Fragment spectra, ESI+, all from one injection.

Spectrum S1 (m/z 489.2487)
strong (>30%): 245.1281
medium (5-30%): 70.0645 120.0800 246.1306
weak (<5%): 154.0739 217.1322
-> Ion formula C28H33N4O4+; adduct and structure open. Likely class: Carboxylic acids and derivatives. (p = 1.00). RT = 232 s.
Assigned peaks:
m/z 70.0645 C4H8N+
m/z 120.0800 C8H10N+
m/z 245.1281 C14H17N2O2+

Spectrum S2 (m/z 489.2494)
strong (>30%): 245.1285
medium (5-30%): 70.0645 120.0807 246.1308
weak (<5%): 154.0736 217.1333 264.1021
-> Ion formula C28H33N4O4+; adduct and structure open. (p = 1.00). RT = 233 s.
Assigned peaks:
m/z 70.0645 C4H8N+
m/z 120.0807 C8H10N+
m/z 217.1333 C13H17N2O+
m/z 245.1285 C14H17N2O2+
m/z 264.1021 C17H14NO2+

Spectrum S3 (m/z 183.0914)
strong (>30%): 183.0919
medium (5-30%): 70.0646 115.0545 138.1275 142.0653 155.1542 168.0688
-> Ion formula C12H11N2+; adduct and structure open. (p = 1.00). RT = 221 s.
Assigned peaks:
m/z 115.0545 C9H7+
m/z 142.0653 C10H8N+
m/z 168.0688 C11H8N2+•
m/z 183.0919 C12H11N2+ (precursor)

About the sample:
Source: Burkholderia
Acquired on: impact
Time: 24 h
Medium: LB
Strain: Burkholderia dolosa AU1058
Extract: ethyl acetate
Title: Burkholderia trimethoprim LB
Tags: Burkholderia, Trimethoprim
